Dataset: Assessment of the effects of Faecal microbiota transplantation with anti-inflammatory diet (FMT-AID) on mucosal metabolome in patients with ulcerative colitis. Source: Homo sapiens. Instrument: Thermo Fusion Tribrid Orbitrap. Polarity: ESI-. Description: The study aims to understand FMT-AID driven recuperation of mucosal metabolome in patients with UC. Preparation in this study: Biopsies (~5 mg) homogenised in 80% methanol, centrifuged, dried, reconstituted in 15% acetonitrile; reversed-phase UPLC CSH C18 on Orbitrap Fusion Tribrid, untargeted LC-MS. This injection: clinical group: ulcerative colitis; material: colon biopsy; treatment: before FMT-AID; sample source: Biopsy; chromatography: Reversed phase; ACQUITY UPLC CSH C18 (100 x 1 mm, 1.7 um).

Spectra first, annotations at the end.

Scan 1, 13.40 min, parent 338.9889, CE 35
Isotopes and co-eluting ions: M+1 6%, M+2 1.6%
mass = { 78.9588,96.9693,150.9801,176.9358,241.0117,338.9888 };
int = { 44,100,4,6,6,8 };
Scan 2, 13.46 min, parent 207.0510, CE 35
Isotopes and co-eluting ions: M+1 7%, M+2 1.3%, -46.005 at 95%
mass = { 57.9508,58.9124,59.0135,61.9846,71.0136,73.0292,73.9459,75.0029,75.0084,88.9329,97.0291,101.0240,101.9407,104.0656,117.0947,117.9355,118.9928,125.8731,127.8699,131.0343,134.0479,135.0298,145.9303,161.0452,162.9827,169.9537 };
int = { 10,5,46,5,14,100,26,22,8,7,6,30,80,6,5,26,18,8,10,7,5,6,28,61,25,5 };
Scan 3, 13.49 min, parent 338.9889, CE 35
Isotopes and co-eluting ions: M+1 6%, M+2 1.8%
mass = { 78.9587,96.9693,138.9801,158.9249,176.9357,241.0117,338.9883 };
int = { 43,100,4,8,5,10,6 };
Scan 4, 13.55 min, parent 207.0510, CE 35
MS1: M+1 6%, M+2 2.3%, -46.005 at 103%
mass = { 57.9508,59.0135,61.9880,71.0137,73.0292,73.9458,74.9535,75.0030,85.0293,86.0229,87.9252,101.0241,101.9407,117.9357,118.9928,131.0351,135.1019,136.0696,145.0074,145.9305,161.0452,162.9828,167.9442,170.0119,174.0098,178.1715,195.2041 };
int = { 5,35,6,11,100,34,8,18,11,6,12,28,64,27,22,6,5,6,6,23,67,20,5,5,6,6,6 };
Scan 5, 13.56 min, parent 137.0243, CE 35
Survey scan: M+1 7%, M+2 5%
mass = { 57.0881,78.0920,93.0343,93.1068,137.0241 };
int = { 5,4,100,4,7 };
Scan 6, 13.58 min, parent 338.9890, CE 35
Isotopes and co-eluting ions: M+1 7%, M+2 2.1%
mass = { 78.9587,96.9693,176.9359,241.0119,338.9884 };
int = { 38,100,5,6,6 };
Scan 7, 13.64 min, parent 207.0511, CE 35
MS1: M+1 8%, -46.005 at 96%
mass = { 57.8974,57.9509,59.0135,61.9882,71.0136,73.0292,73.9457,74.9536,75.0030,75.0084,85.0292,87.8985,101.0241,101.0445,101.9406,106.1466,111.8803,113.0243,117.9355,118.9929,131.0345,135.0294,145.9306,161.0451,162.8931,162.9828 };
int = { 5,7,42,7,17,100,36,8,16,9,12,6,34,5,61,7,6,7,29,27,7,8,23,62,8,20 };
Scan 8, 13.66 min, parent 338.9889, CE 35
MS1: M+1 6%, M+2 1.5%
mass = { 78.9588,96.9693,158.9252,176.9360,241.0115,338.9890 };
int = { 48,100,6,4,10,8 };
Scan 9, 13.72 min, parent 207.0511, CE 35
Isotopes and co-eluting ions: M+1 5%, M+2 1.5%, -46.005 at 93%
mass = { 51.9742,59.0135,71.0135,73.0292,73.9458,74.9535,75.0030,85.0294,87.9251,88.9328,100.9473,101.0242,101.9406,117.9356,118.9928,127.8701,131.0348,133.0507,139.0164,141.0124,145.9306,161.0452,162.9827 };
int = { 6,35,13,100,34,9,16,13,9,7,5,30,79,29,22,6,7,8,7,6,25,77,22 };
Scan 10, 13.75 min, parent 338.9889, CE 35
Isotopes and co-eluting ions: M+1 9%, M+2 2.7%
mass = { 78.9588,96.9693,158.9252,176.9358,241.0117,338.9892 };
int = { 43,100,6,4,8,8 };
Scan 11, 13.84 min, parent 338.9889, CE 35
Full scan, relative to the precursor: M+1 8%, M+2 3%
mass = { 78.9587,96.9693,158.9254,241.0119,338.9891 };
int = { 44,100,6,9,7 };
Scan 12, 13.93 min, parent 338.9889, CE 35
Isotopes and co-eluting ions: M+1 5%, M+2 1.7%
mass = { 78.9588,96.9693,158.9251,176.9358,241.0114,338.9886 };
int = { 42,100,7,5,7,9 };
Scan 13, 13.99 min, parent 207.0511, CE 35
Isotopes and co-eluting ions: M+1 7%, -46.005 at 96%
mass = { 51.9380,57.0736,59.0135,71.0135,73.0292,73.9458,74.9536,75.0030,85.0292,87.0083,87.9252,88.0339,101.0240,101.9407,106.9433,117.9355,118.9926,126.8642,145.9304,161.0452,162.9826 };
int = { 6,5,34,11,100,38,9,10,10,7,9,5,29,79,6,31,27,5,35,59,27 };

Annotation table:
1 (338.9889): C6H13O12P2-; most likely C6H14O12P2 as [M-H]-. No structure assigned. Likely class: Organooxygen compounds.
Assigned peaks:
  m/z 78.9588 O3P-
  m/z 96.9693 H2O4P-
  m/z 150.9801 C3H4O5P-
  m/z 241.0117 C6H10O8P- (H3PO4 lost)
  m/z 338.9888 precursor
Ranked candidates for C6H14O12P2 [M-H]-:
  Fosfructose, O=P(O)(O)OCC1OC(O)(COP(=O)(O)O)C(O)C1O (0.30)
  1,6-di-O-phosphono-fructose, O=C(COP(=O)(O)O)C(O)C(O)C(O)COP(=O)(O)O (0.14)
  Fructose 2,6-bisphosphate, O=P(O)(O)OCC1OC(CO)(OP(=O)(O)O)C(O)C1O (0.13)
  something else (0.43)
2 (207.0510): Ion formula C7H11O7-; adduct and structure open.
Assigned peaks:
  m/z 59.0135 C2H3O2-
  m/z 71.0136 C3H3O2-
  m/z 73.0292 C3H5O2-
  m/z 75.0084 C2H3O3-
  m/z 97.0291 C5H5O2-
  m/z 101.0240 C4H5O3-
  m/z 131.0343 C5H7O4- (C2H4O3 lost)
  m/z 135.0298 C4H7O5- (C3H4O2 lost)
  m/z 161.0452 C6H9O5- (CH2O2 lost)
3 (338.9889): C6H13O12P2-; most likely C6H14O12P2 as [M-H]-. No structure assigned.
Assigned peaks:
  m/z 78.9587 O3P-
  m/z 96.9693 H2O4P-
  m/z 138.9801 C2H4O5P-
  m/z 241.0117 C6H10O8P- (H3PO4 lost)
  m/z 338.9883 precursor
Ranked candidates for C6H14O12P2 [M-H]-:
  Fosfructose, O=P(O)(O)OCC1OC(O)(COP(=O)(O)O)C(O)C1O (0.30)
  1,6-di-O-phosphono-fructose, O=C(COP(=O)(O)O)C(O)C(O)C(O)COP(=O)(O)O (0.14)
  Fructose 2,6-bisphosphate, O=P(O)(O)OCC1OC(CO)(OP(=O)(O)O)C(O)C1O (0.13)
  something else (0.43)
4 (207.0510): Ion formula C7H11O7-; adduct and structure open.
Assigned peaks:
  m/z 59.0135 C2H3O2-
  m/z 71.0137 C3H3O2-
  m/z 73.0292 C3H5O2-
  m/z 85.0293 C4H5O2-
  m/z 101.0241 C4H5O3-
  m/z 131.0351 C5H7O4- (C2H4O3 lost)
  m/z 161.0452 C6H9O5- (CH2O2 lost)
5 (137.0243): C7H5O3-; most likely C7H6O3 as [M-H]-. No structure assigned.
Assigned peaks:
  m/z 93.0343 C6H5O- (CO2 lost)
  m/z 137.0241 precursor
Ranked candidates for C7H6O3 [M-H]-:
  3-hydroxybenzoic acid, O=C(O)c1cccc(O)c1 (0.39)
  Salicylic acid, O=C(O)c1ccccc1O (0.11)
  4-Hydroxybenzoic acid, O=C(O)c1ccc(O)cc1 (0.04)
  something else (0.46)
6 (338.9890): C6H13O12P2-; most likely C6H14O12P2 as [M-H]-. No structure assigned. (p = 0.99).
Assigned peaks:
  m/z 78.9587 O3P-
  m/z 96.9693 H2O4P-
  m/z 241.0119 C6H10O8P- (H3PO4 lost)
  m/z 338.9884 precursor
Ranked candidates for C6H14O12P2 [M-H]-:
  Fosfructose, O=P(O)(O)OCC1OC(O)(COP(=O)(O)O)C(O)C1O (0.30)
  1,6-di-O-phosphono-fructose, O=C(COP(=O)(O)O)C(O)C(O)C(O)COP(=O)(O)O (0.14)
  Fructose 2,6-bisphosphate, O=P(O)(O)OCC1OC(CO)(OP(=O)(O)O)C(O)C1O (0.13)
  something else (0.43)
7 (207.0511): Ion formula C7H11O7-; adduct and structure open.
Assigned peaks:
  m/z 59.0135 C2H3O2-
  m/z 71.0136 C3H3O2-
  m/z 73.0292 C3H5O2-
  m/z 75.0084 C2H3O3-
  m/z 85.0292 C4H5O2-
  m/z 101.0241 C4H5O3-
  m/z 113.0243 C5H5O3- (C2H6O4 lost)
  m/z 131.0345 C5H7O4- (C2H4O3 lost)
  m/z 135.0294 C4H7O5- (C3H4O2 lost)
  m/z 161.0451 C6H9O5- (CH2O2 lost)
8 (338.9889): C6H13O12P2-; most likely C6H14O12P2 as [M-H]-. No structure assigned. (p = 0.99).
Assigned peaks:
  m/z 78.9588 O3P-
  m/z 96.9693 H2O4P-
  m/z 241.0115 C6H10O8P- (H3PO4 lost)
  m/z 338.9890 precursor
Ranked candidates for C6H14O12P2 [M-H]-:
  Fosfructose, O=P(O)(O)OCC1OC(O)(COP(=O)(O)O)C(O)C1O (0.30)
  1,6-di-O-phosphono-fructose, O=C(COP(=O)(O)O)C(O)C(O)C(O)COP(=O)(O)O (0.14)
  Fructose 2,6-bisphosphate, O=P(O)(O)OCC1OC(CO)(OP(=O)(O)O)C(O)C1O (0.13)
  something else (0.43)
9 (207.0511): Ion formula C7H11O7-; adduct and structure open. (p = 0.99).
Assigned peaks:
  m/z 59.0135 C2H3O2-
  m/z 71.0135 C3H3O2-
  m/z 73.0292 C3H5O2-
  m/z 85.0294 C4H5O2-
  m/z 101.0242 C4H5O3-
  m/z 131.0348 C5H7O4- (C2H4O3 lost)
  m/z 133.0507 C5H9O4- (C2H2O3 lost)
  m/z 161.0452 C6H9O5- (CH2O2 lost)
10 (338.9889): C6H13O12P2-; most likely C6H14O12P2 as [M-H]-. No structure assigned. Likely class: Organooxygen compounds. (p = 0.99).
Assigned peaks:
  m/z 78.9588 O3P-
  m/z 96.9693 H2O4P-
  m/z 241.0117 C6H10O8P- (H3PO4 lost)
  m/z 338.9892 precursor
Ranked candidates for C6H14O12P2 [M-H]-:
  Fosfructose, O=P(O)(O)OCC1OC(O)(COP(=O)(O)O)C(O)C1O (0.30)
  1,6-di-O-phosphono-fructose, O=C(COP(=O)(O)O)C(O)C(O)C(O)COP(=O)(O)O (0.14)
  Fructose 2,6-bisphosphate, O=P(O)(O)OCC1OC(CO)(OP(=O)(O)O)C(O)C1O (0.13)
  something else (0.43)
11 (338.9889): C6H13O12P2-; most likely C6H14O12P2 as [M-H]-. No structure assigned. Likely class: Organooxygen compounds.
Assigned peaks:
  m/z 78.9587 O3P-
  m/z 96.9693 H2O4P-
  m/z 241.0119 C6H10O8P- (H3PO4 lost)
  m/z 338.9891 precursor
Ranked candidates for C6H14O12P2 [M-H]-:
  Fosfructose, O=P(O)(O)OCC1OC(O)(COP(=O)(O)O)C(O)C1O (0.30)
  1,6-di-O-phosphono-fructose, O=C(COP(=O)(O)O)C(O)C(O)C(O)COP(=O)(O)O (0.14)
  Fructose 2,6-bisphosphate, O=P(O)(O)OCC1OC(CO)(OP(=O)(O)O)C(O)C1O (0.13)
  something else (0.43)
12 (338.9889): C6H13O12P2-; most likely C6H14O12P2 as [M-H]-. No structure assigned. Likely class: Organooxygen compounds. (p = 0.99).
Assigned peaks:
  m/z 78.9588 O3P-
  m/z 96.9693 H2O4P-
  m/z 241.0114 C6H10O8P- (H3PO4 lost)
  m/z 338.9886 precursor
Ranked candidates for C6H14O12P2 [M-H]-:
  Fosfructose, O=P(O)(O)OCC1OC(O)(COP(=O)(O)O)C(O)C1O (0.30)
  1,6-di-O-phosphono-fructose, O=C(COP(=O)(O)O)C(O)C(O)C(O)COP(=O)(O)O (0.14)
  Fructose 2,6-bisphosphate, O=P(O)(O)OCC1OC(CO)(OP(=O)(O)O)C(O)C1O (0.13)
  something else (0.43)
13 (207.0511): Ion formula C7H11O7-; adduct and structure open. (p = 1.00).
Assigned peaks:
  m/z 59.0135 C2H3O2-
  m/z 71.0135 C3H3O2-
  m/z 73.0292 C3H5O2-
  m/z 85.0292 C4H5O2-
  m/z 87.0083 C3H3O3-
  m/z 101.0240 C4H5O3-
  m/z 161.0452 C6H9O5- (CH2O2 lost)
